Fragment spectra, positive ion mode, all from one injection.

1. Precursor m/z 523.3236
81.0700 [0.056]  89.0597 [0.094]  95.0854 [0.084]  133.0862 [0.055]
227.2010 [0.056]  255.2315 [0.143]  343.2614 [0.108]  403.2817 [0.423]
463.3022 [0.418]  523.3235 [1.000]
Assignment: Likely formula C27H48O8 ([M+Na]+, ion C27H48NaO8+). Confidence 0.98. Eluted at 7.5 min.
Chance of each structure for C27H48O8 [M+Na]+: 2,3-diacetyloxypropyl 12-acetyloxyoctadecanoate, CCCCCCC(CCCCCCCCCCC(=O)OCC(COC(C)=O)OC(C)=O)OC(C)=O 12% | none of these 88%
Assigned peaks: 523.3235 C27H48NaO8+ (precursor) | 463.3022 C25H44NaO6+ | 403.2817 C23H40NaO4+ | 343.2614 C21H36NaO2+ | 255.2315 C16H31O2+ | 227.2010 C14H27O2+ | 95.0854 C7H11+ | 81.0700 C6H9+

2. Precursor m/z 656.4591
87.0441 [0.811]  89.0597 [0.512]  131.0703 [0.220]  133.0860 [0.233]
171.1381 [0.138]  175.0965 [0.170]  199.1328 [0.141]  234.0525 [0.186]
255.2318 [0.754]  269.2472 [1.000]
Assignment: Likely formula C32H62O12 ([M+NH4]+, ion C32H66NO12+). Confidence 0.93. Eluted at 7.5 min.
Assigned peaks: 269.2472 C17H33O2+ | 255.2318 C16H31O2+ | 234.0525 C12H10O5+• | 199.1328 C11H19O3+ | 175.0965 C8H15O4+ | 171.1381 C10H19O2+ | 131.0703 C6H11O3+ | 89.0597 C4H9O2+ | 87.0441 C4H7O2+

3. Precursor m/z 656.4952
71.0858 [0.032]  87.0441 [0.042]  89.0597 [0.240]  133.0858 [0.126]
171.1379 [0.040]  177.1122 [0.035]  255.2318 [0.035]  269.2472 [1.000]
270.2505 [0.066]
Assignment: Likely formula C33H66O11 ([M+NH4]+, ion C33H70NO11+). Class: Fatty Acyls. Confidence 0.91. Eluted at 7.5 min.
Chance of each structure for C33H66O11 [M+NH4]+: CCCCCCCCCCCCCCC(=O)OCCOCCOCCOCCOCCOCCOCCOCCOCCO (in silico) 16% | CC(C)CCCCCCCCCCCC(=O)OCCOCCOCCOCCOCCOCCOCCOCCOCCO (in silico) 3% | none of these 81%
Assigned peaks: 269.2472 C17H33O2+ | 89.0597 C4H9O2+ | 87.0441 C4H7O2+

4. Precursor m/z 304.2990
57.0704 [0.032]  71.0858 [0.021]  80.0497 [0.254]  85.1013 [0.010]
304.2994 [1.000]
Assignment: Cetylpyridinium, CCCCCCCCCCCCCCCC[n+]1ccccc1 or a close isomer (C21H38N, [M]+). Class: Pyridines and derivatives. Confidence 0.98. Eluted at 7.5 min.
Chance of each structure for C21H38N [M]+: Cetylpyridinium, CCCCCCCCCCCCCCCC[n+]1ccccc1 98% | none of these 2%
Assigned peaks: 304.2994 C21H38N+ (precursor) | 80.0497 C5H6N+ | 71.0858 C5H11+ | 57.0704 C4H9+

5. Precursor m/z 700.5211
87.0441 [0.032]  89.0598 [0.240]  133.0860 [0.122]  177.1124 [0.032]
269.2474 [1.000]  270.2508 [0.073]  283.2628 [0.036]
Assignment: Likely formula C35H70O12 ([M+NH4]+, ion C35H74NO12+). Class: Fatty Acyls. Confidence 0.92. Eluted at 7.6 min.
Chance of each structure for C35H70O12 [M+NH4]+: CCCCCCCCCCCCCCC(=O)OCCOCCOCCOCCOCCOCCOCCOCCOCCOCCO (in silico) 16% | CC(C)CCCCCCCCCCCC(=O)OCCOCCOCCOCCOCCOCCOCCOCCOCCOCCO (in silico) 3% | none of these 81%
Assigned peaks: 269.2474 C17H33O2+ | 89.0598 C4H9O2+

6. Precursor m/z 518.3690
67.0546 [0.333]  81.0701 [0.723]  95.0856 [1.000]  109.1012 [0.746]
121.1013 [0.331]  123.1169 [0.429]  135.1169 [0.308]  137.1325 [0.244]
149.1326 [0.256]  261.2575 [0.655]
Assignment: Likely formula C27H48O8 ([M+NH4]+, ion C27H52NO8+). Class: Carboxylic acids and derivatives. Confidence 0.95. Eluted at 7.6 min.
Assigned peaks: 261.2575 C19H33+ | 149.1326 C11H17+ | 137.1325 C10H17+ | 135.1169 C10H15+ | 123.1169 C9H15+ | 121.1013 C9H13+ | 109.1012 C8H13+ | 95.0856 C7H11+ | 81.0701 C6H9+ | 67.0546 C5H7+

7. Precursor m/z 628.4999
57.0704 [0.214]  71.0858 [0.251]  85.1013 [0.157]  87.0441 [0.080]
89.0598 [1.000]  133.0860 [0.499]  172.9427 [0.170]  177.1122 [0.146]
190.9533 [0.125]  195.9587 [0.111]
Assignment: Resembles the [M+NH4]+ spectrum of Polidocanol (CCCCCCCCCCCCOCCOCCOCCOCCOCCOCCOCCOCCOCCO, m/z 600.4681); the precursor differs by +C2H4. 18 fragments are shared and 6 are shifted. So [M+NH4]+ of C32H66O10. Likely change: C2H4 more (chain two carbons longer, or two methyls). The formula is firmer than the structure. Eluted at 7.6 min.
Assigned peaks: 177.1122 C8H17O4+ | 89.0598 C4H9O2+ | 87.0441 C4H7O2+ | 85.1013 C6H13+ | 71.0858 C5H11+ | 57.0704 C4H9+

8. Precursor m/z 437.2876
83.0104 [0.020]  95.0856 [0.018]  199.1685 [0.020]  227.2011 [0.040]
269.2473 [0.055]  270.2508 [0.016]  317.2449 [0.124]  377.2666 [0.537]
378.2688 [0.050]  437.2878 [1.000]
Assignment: Likely formula C23H42O6 ([M+Na]+, ion C23H42NaO6+). Class: Fatty Acyls. Confidence 0.99. Eluted at 7.6 min.
Chance of each structure for C23H42O6 [M+Na]+: methyl 9,10-diacetyloxyoctadecanoate, CCCCCCCCC(OC(C)=O)C(CCCCCCCC(=O)OC)OC(C)=O 26% | methyl 9,13-diacetyloxyoctadecanoate, CCCCCC(CCCC(CCCCCCCC(=O)OC)OC(C)=O)OC(C)=O 4% | none of these 70%
Assigned peaks: 437.2878 C23H42NaO6+ (precursor) | 377.2666 C21H38NaO4+ | 317.2449 C19H34NaO2+ | 269.2473 C17H33O2+ | 227.2011 C14H27O2+

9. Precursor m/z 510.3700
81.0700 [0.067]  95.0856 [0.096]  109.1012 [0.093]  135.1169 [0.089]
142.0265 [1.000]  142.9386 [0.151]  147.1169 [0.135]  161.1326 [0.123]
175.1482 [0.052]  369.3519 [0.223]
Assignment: C29H52NO4P, [M+H]+, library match (level 2). SMILES CC(C)CCCC(C)C1CCC2C3CC=C4CC(OP(=O)(O)OCCN)CCC4(C)C3CCC12C. Eluted at 7.6 min.
Assigned peaks: 369.3519 C27H45+ | 175.1482 C13H19+ | 161.1326 C12H17+ | 147.1169 C11H15+ | 142.0265 C2H9NO4P+ | 135.1169 C10H15+ | 109.1012 C8H13+ | 95.0856 C7H11+ | 81.0700 C6H9+

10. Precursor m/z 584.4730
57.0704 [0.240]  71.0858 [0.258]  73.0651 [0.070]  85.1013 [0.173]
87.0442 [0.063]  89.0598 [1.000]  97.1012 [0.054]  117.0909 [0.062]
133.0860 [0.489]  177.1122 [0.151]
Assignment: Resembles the [M+NH4]+ spectrum of Polidocanol (CCCCCCCCCCCCOCCOCCOCCOCCOCCOCCOCCOCCOCCO, m/z 600.4681); the precursor differs by -O. 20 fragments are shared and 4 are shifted. Ion C30H66NO9+, neutral C30H62O9. Likely change: one oxygen fewer (a deoxy form). The link is tentative. Eluted at 7.6 min.
Assigned peaks: 177.1122 C8H17O4+ | 117.0909 C6H13O2+ | 97.1012 C7H13+ | 89.0598 C4H9O2+ | 87.0442 C4H7O2+ | 85.1013 C6H13+ | 73.0651 C4H9O+ | 71.0858 C5H11+ | 57.0704 C4H9+

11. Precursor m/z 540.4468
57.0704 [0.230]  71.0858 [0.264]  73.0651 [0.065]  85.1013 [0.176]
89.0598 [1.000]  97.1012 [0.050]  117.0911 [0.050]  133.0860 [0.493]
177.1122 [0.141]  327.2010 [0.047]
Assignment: Likely formula C28H58O8 ([M+NH4]+, ion C28H62NO8+). Class: Organooxygen compounds. Confidence 0.98. Eluted at 7.7 min.
Chance of each structure for C28H58O8 [M+NH4]+: CCCCCCCCCCCCCCOCCOCCOCCOCCOCCOCCOCCO 48% | none of these 52%
Assigned peaks: 327.2010 C14H31O8+ | 117.0911 C6H13O2+ | 97.1012 C7H13+ | 85.1013 C6H13+ | 73.0651 C4H9O+ | 71.0858 C5H11+ | 57.0704 C4H9+

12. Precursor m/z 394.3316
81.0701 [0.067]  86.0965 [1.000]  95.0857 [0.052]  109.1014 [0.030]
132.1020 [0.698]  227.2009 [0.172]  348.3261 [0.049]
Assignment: FA 18:2 amide of leucine, C24H43NO3, [M+H]+ (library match). Double-bond position and branching are not determined. Class: N-acyl amide. Eluted at 7.7 min.
Assigned peaks: 348.3261 C23H42NO+ | 227.2009 C14H27O2+ | 132.1020 C6H14NO2+ | 109.1014 C8H13+ | 95.0857 C7H11+ | 86.0965 C5H12N+ | 81.0701 C6H9+

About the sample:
Species: Homo sapiens
MS platform: Q Exactive
Study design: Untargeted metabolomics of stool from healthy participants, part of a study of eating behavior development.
Clinical group: healthy
Material: stool
Extract: ethanol-water (9:1)
Method: C18 RP-UHPLC, Q Exactive, positive mode
Study: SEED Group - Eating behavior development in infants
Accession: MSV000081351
